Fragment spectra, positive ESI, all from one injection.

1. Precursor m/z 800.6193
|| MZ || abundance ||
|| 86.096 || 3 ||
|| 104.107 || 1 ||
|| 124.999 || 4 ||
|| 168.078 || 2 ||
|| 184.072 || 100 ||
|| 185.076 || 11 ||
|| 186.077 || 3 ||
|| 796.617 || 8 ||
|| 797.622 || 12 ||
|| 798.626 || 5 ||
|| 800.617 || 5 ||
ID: The ion is C45H87NO8P+. Likely class: Glycerophospholipids. Confidence 1.00. RT = 24.7 min.
Peaks:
  124.999 = C2H6O4P+
  184.072 = C5H15NO4P+
  800.617 = C45H87NO8P+ precursor

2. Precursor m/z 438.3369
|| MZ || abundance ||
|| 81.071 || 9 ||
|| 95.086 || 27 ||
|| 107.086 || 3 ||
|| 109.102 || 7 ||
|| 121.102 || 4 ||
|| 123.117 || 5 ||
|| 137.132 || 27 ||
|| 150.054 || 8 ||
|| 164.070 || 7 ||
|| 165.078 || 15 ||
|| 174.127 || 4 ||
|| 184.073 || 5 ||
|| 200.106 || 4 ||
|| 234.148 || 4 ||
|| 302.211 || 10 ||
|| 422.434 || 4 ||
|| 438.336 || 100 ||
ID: The ion is C29H44NO2+. Confidence 0.94. RT = 17.4 min.
Peaks:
  81.071 = C6H9+
  95.086 = C7H11+
  107.086 = C8H11+
  109.102 = C8H13+
  150.054 = C8H8NO2+
  164.070 = C9H10NO2+
  174.127 = C12H16N+
  200.106 = C13H14NO+
  234.148 = C14H20NO2+
  302.211 = C19H28NO2+
  438.336 = C29H44NO2+ precursor

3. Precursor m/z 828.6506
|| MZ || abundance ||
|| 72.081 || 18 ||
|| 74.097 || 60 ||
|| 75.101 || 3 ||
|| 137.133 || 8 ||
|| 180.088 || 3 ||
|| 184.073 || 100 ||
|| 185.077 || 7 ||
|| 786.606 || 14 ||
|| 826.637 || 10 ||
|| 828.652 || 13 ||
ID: The ion is best explained as C47H91NO8P+. RT = 21.6 min.
Peaks:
  72.081 = C4H10N+
  74.097 = C4H12N+
  184.073 = C5H15NO4P+
  786.606 = C44H85NO8P+ (loss of C3H6)
  828.652 = C47H91NO8P+ precursor

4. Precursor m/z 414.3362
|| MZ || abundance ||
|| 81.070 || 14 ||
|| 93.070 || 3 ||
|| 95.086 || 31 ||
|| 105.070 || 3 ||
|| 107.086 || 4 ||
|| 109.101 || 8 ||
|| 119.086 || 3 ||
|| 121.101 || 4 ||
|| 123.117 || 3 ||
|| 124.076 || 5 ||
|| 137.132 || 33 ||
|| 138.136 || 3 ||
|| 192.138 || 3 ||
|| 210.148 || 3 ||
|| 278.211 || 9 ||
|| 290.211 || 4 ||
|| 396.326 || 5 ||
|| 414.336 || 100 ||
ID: Ion C27H44NO2+, likely [M+H]+ of C27H43NO2; structure open. Confidence 0.93. RT = 16.9 min.
Peaks:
  81.070 = C6H9+
  93.070 = C7H9+
  95.086 = C7H11+
  105.070 = C8H9+
  107.086 = C8H11+
  109.101 = C8H13+
  119.086 = C9H11+
  124.076 = C7H10NO+
  192.138 = C12H18NO+
  210.148 = C12H20NO2+
  278.211 = C17H28NO2+
  290.211 = C18H28NO2+
  396.326 = C27H42NO+ (loss of H2O)
  414.336 = C27H44NO2+ precursor

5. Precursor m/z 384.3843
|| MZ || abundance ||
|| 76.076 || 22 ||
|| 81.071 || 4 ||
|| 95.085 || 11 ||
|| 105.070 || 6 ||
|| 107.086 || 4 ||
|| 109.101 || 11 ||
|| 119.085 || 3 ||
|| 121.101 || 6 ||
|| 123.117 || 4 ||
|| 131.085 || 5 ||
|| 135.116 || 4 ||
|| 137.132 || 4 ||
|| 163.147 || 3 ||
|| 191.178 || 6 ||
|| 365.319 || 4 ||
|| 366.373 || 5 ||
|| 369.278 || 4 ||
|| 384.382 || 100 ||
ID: Ion C24H50NO2+, likely [M+H]+ of C24H49NO2; structure open. Likely class: Fatty Acyls. Confidence 0.95. RT = 17.2 min.
Possible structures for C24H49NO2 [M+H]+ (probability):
  34% N-(3-hydroxypropyl)henicosanamide, CCCCCCCCCCCCCCCCCCCCC(=O)NCCCO
  66% other
Peaks:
  76.076 = C3H10NO+
  81.071 = C6H9+
  95.085 = C7H11+
  105.070 = C8H9+
  107.086 = C8H11+
  109.101 = C8H13+
  119.085 = C9H11+
  163.147 = C12H19+
  191.178 = C14H23+
  366.373 = C24H48NO+ (loss of H2O)
  384.382 = C24H50NO2+ precursor

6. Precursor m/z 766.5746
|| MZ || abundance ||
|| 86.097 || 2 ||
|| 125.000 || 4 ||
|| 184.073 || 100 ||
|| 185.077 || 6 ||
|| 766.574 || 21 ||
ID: The ion is C44H81NO7P+. Likely class: Glycerophospholipids. Confidence 1.00. RT = 24.3 min.
Peaks:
  125.000 = C2H6O4P+
  184.073 = C5H15NO4P+
  766.574 = C44H81NO7P+ precursor

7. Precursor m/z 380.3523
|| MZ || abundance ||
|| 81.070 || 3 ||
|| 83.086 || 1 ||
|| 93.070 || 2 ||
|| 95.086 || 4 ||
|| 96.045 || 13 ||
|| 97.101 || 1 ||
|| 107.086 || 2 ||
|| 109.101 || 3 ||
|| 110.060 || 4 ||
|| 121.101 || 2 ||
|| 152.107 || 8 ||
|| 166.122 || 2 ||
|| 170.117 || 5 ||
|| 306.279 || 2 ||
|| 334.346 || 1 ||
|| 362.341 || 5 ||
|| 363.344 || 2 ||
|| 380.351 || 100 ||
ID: The ion is C24H46NO2+. Confidence 1.00. RT = 17.7 min.
Peaks:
  81.070 = C6H9+
  83.086 = C6H11+
  93.070 = C7H9+
  95.086 = C7H11+
  96.045 = C5H6NO+
  97.101 = C7H13+
  107.086 = C8H11+
  109.101 = C8H13+
  110.060 = C6H8NO+
  152.107 = C9H14NO+
  166.122 = C10H16NO+
  170.117 = C9H16NO2+
  306.279 = C20H36NO+ (loss of C4H10O)
  334.346 = C23H44N+ (loss of CH2O2)
  362.341 = C24H44NO+ (loss of H2O)
  380.351 = C24H46NO2+ precursor

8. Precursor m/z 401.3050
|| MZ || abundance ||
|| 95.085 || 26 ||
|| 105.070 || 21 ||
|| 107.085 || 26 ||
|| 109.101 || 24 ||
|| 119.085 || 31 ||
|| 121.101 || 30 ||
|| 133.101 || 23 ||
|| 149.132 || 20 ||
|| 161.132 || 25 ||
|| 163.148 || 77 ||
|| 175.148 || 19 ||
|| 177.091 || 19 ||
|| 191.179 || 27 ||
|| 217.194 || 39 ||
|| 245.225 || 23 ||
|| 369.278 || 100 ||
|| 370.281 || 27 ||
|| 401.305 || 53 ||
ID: The ion is C26H41O3+. Likely class: Prenol lipids. Confidence 0.99. RT = 16.9 min.
Peaks:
  95.085 = C7H11+
  105.070 = C8H9+
  107.085 = C8H11+
  109.101 = C8H13+
  119.085 = C9H11+
  149.132 = C11H17+
  161.132 = C12H17+
  163.148 = C12H19+
  175.148 = C13H19+
  177.091 = C11H13O2+
  191.179 = C14H23+
  217.194 = C16H25+
  245.225 = C18H29+
  369.278 = C25H37O2+ (loss of CH4O)
  401.305 = C26H41O3+ precursor

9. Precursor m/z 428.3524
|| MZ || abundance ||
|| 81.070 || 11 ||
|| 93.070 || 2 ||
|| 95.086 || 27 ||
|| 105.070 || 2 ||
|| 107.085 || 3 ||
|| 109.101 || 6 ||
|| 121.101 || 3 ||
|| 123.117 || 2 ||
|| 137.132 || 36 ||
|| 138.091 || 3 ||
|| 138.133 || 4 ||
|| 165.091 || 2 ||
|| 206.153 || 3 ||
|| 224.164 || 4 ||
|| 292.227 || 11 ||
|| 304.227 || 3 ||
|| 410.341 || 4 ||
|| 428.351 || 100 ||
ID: Ion C28H46NO2+, likely [M+H]+ of C28H45NO2; structure open. Confidence 0.86. RT = 17.4 min.
Peaks:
  81.070 = C6H9+
  93.070 = C7H9+
  95.086 = C7H11+
  105.070 = C8H9+
  107.085 = C8H11+
  109.101 = C8H13+
  138.091 = C8H12NO+
  165.091 = C10H13O2+
  206.153 = C13H20NO+
  224.164 = C13H22NO2+
  292.227 = C18H30NO2+
  304.227 = C19H30NO2+
  410.341 = C28H44NO+ (loss of H2O)
  428.351 = C28H46NO2+ precursor

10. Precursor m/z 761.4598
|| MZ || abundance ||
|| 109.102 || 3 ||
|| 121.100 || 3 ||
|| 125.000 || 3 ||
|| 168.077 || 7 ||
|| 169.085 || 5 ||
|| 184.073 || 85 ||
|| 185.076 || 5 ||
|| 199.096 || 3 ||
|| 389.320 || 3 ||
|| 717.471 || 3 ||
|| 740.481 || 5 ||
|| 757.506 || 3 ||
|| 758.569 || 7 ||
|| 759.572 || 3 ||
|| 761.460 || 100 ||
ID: Not annotated. RT = 16.7 min

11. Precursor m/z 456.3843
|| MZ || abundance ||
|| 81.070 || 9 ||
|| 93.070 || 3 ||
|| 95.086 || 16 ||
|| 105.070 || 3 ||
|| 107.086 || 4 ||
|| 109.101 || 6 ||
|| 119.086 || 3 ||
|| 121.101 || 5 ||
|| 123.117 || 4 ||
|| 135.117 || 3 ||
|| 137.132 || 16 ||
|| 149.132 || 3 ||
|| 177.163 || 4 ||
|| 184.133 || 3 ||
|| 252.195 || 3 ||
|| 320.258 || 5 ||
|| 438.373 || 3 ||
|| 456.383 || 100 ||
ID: The ion is C30H50NO2+. Confidence 1.00. RT = 18.0 min.
Peaks:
  81.070 = C6H9+
  93.070 = C7H9+
  95.086 = C7H11+
  105.070 = C8H9+
  107.086 = C8H11+
  109.101 = C8H13+
  119.086 = C9H11+
  149.132 = C11H17+
  177.163 = C13H21+
  184.133 = C10H18NO2+
  252.195 = C15H26NO2+
  320.258 = C20H34NO2+
  438.373 = C30H48NO+ (loss of H2O)
  456.383 = C30H50NO2+ precursor

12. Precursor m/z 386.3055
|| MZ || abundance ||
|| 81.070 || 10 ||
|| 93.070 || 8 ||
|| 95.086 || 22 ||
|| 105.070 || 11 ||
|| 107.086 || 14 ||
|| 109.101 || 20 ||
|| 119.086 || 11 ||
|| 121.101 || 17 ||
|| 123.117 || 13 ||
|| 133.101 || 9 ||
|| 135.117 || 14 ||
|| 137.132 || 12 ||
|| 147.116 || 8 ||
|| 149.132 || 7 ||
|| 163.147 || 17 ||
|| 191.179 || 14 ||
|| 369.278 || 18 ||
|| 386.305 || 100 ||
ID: The ion is C25H40NO2+. Confidence 0.99. RT = 16.8 min.
Peaks:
  81.070 = C6H9+
  93.070 = C7H9+
  95.086 = C7H11+
  105.070 = C8H9+
  107.086 = C8H11+
  109.101 = C8H13+
  119.086 = C9H11+
  147.116 = C11H15+
  149.132 = C11H17+
  163.147 = C12H19+
  191.179 = C14H23+
  369.278 = C25H37O2+ (loss of NH3)
  386.305 = C25H40NO2+ precursor

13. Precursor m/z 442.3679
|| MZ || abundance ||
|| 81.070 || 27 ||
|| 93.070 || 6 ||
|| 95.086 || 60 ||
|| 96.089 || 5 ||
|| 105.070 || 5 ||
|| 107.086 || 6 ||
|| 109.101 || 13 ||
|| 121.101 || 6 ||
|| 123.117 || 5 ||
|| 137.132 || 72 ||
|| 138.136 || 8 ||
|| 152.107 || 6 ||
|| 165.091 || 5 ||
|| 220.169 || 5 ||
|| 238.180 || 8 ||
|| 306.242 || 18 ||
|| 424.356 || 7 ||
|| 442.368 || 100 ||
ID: Ion C29H48NO2+, likely [M+H]+ of C29H47NO2; structure open. Likely class: Prenol lipids. Confidence 0.87. RT = 17.8 min.
Peaks:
  81.070 = C6H9+
  93.070 = C7H9+
  95.086 = C7H11+
  105.070 = C8H9+
  107.086 = C8H11+
  109.101 = C8H13+
  152.107 = C9H14NO+
  165.091 = C10H13O2+
  220.169 = C14H22NO+
  238.180 = C14H24NO2+
  306.242 = C19H32NO2+
  424.356 = C29H46NO+ (loss of H2O)
  442.368 = C29H48NO2+ precursor

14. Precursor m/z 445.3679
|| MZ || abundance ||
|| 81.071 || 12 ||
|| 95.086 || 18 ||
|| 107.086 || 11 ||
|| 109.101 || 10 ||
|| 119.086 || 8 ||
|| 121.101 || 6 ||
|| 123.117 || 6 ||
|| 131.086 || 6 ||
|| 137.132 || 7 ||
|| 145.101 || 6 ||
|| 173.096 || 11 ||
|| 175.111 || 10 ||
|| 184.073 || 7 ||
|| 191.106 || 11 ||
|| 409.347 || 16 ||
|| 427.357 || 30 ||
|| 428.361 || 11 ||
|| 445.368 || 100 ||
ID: Ion C29H49O3+, likely [M+H]+ of C29H48O3; structure open. Confidence 0.92. RT = 17.1 min.
Peaks:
  81.071 = C6H9+
  95.086 = C7H11+
  107.086 = C8H11+
  109.101 = C8H13+
  119.086 = C9H11+
  131.086 = C10H11+
  145.101 = C11H13+
  173.096 = C12H13O+
  175.111 = C12H15O+
  191.106 = C12H15O2+
  409.347 = C29H45O+ (loss of 2 H2O)
  427.357 = C29H47O2+ (loss of H2O)
  445.368 = C29H49O3+ precursor

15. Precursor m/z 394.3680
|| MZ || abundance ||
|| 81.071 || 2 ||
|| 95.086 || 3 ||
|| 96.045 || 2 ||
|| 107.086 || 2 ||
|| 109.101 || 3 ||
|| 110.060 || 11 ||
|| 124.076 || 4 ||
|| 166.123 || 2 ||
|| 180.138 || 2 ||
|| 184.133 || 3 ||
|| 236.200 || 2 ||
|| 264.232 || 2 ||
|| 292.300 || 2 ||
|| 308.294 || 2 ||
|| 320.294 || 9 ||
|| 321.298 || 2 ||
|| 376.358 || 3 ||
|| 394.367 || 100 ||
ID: The ion is C25H48NO2+. Confidence 0.95. RT = 18.0 min.
Peaks:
  81.071 = C6H9+
  95.086 = C7H11+
  96.045 = C5H6NO+
  107.086 = C8H11+
  109.101 = C8H13+
  110.060 = C6H8NO+
  124.076 = C7H10NO+
  166.123 = C10H16NO+
  180.138 = C11H18NO+
  184.133 = C10H18NO2+
  236.200 = C15H26NO+
  264.232 = C17H30NO+
  292.300 = C20H38N+
  308.294 = C20H38NO+ (loss of C5H10O)
  320.294 = C21H38NO+ (loss of C4H10O)
  376.358 = C25H46NO+ (loss of H2O)
  394.367 = C25H48NO2+ precursor

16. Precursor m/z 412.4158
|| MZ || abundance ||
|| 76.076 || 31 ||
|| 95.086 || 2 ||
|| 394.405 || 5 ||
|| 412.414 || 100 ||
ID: Ion C26H54NO2+, likely [M+H]+ of C26H53NO2; structure open. Likely class: Fatty Acyls. Confidence 0.99. RT = 18.3 min.
Possible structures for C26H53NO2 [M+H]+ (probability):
  43% N-(3-hydroxypropyl)tricosanamide, CCCCCCCCCCCCCCCCCCCCCCC(=O)NCCCO
  19% N-(2-hydroxypropyl)tricosanamide, CCCCCCCCCCCCCCCCCCCCCCC(=O)NCC(C)O
  38% other
Peaks:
  76.076 = C3H10NO+
  95.086 = C7H11+
  394.405 = C26H52NO+ (loss of H2O)
  412.414 = C26H54NO2+ precursor

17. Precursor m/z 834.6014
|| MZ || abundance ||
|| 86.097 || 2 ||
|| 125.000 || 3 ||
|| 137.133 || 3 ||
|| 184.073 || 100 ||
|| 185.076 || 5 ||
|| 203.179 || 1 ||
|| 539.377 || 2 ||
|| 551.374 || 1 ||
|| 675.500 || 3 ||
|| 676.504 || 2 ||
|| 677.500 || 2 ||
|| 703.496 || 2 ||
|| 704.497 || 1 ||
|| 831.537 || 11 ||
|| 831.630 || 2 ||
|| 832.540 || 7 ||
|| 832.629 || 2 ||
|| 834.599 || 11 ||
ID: [M+H]+ of PC 40:6, C48H84NO8P (rule-based lipid annotation). RT = 17.9 min.
Peaks:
  184.073 = C5H15NO4P+
  834.599 = C48H85NO8P+ precursor

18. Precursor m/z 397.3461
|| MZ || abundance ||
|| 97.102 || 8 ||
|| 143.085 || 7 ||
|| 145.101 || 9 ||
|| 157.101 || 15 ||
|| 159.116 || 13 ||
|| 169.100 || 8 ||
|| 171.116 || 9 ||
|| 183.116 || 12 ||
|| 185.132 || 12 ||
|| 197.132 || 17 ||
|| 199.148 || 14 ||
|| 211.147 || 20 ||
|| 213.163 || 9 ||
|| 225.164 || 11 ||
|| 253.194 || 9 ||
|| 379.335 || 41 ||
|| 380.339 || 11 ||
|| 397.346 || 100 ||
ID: The ion is C28H45O+. Likely class: Steroids and steroid derivatives. Confidence 1.00. RT = 16.6 min.
Peaks:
  97.102 = C7H13+
  143.085 = C11H11+
  145.101 = C11H13+
  157.101 = C12H13+
  159.116 = C12H15+
  169.100 = C13H13+
  171.116 = C13H15+
  183.116 = C14H15+
  185.132 = C14H17+
  197.132 = C15H17+
  199.148 = C15H19+
  211.147 = C16H19+
  213.163 = C16H21+
  225.164 = C17H21+
  253.194 = C19H25+
  379.335 = C28H43+ (loss of H2O)
  397.346 = C28H45O+ precursor

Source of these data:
Organism or sample type: Tethya (sponge)
Preparation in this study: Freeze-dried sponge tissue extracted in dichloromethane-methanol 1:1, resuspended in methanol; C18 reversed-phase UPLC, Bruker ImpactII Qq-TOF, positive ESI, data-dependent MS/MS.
Material: frozen sponge tissue
Setting: Solomon Islands
Method: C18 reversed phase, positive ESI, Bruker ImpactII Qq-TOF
Extract: dichloromethane-methanol (1:1)
Project: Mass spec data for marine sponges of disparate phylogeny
